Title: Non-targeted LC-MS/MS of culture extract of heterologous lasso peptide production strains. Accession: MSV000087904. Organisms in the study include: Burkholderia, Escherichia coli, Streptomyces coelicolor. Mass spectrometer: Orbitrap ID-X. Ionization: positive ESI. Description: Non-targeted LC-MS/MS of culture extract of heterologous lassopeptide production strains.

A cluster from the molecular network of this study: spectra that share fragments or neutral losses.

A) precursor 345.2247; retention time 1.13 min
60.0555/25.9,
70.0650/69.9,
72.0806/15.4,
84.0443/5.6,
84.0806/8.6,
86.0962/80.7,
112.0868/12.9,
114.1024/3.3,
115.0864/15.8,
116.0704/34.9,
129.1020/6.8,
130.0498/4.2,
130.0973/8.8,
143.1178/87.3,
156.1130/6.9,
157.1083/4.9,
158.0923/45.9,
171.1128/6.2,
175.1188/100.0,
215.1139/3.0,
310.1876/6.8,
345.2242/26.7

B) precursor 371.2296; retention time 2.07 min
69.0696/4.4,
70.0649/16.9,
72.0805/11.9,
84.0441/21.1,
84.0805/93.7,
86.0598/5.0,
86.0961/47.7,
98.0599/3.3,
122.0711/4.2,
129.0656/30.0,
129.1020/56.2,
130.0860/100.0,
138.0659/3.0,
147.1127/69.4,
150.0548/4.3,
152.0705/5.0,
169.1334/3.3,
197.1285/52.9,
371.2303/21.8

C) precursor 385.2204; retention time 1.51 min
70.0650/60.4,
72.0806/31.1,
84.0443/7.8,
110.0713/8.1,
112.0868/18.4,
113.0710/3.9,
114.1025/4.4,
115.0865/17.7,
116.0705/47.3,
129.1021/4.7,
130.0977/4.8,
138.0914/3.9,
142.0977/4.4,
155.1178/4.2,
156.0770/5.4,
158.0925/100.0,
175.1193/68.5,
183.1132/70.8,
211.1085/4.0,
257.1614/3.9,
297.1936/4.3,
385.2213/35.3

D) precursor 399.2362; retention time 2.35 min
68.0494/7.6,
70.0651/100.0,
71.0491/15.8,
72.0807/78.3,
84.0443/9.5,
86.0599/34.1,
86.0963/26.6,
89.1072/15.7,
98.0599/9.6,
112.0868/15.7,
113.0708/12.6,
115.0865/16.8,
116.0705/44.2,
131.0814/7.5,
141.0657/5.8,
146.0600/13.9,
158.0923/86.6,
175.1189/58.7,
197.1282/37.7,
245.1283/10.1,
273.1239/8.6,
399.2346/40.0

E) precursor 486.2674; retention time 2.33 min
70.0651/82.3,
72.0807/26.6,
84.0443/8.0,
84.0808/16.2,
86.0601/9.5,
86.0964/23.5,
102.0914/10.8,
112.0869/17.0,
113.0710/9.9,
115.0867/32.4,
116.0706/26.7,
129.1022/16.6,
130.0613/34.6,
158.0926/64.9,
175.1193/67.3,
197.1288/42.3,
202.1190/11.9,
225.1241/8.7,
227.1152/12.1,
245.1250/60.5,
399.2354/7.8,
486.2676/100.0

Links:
C to D: +14.0157, +CH2
D to E: +87.0312, +C3H5NO2
B to D: +28.0066, +N2
A to C: +39.9958, +C2O

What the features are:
D: Marker ions: 72.0807 valine immonium, 70.0651 pyrrolinium (proline/pyrrolidine immonium). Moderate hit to Pyroglutamylisoleucylarginine, C(CN=C(N)N)CC(NC(=O)C(NC(=O)C1CCC(=O)N1)C(C)CC)C(=O)O; C17H30N6O5 as [M+H]+. The formula is firmer than the structure. Class: Polypeptides.
C: Level 3: related to the [M+H]+ ion of Pyroglutamylisoleucylarginine, CCC(C)C(NC(=O)C1CCC(=O)N1)C(=O)NC(CCCN=C(N)N)C(=O)O, with -CH2 (-14.0157 Da). (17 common, 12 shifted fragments) Ion C16H29N6O5+, neutral C16H28N6O5. Likely change: one CH2 fewer (demethylated form or lower homolog). The scaffold is a hypothesis.
E: Fragments: 245.1250 C9H17N4O4+, 175.1193 C6H15N4O2+, 158.0926 C6H12N3O2+, 70.0651 C4H8N+. The ion is C20H36N7O7+. Class: Polypeptides. (p = 0.98)
B: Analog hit: PyroGlu-Pro-Lys | NCCCCC(NC(=O)C1CCCN1C(=O)C1CCC(=O)N1)C(=O)O | [M+H]+ | delta +16.0313 | +CH4. 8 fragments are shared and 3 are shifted. Ion C17H31N4O5+, neutral C17H30N4O5. The scaffold is a hypothesis.
A: Fragments: 175.1188 C6H15N4O2+, 158.0923 C6H12N3O2+, 143.1178 C7H15N2O+, 116.0704 C5H10NO2+, 86.0962 C5H12N+, 70.0650 C4H8N+. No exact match. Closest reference: leucylisoleucylarginine, CCC(C)C(NC(=O)C(N)CC(C)C)C(=O)NC(CCCN=C(N)N)C(=O)O ([M+H]+ 401.2871), shifted by -56.0626 (-C4H8). (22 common, 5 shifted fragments) Likely C14H28N6O4, observed as [M+H]+. The formula is firmer than the structure.
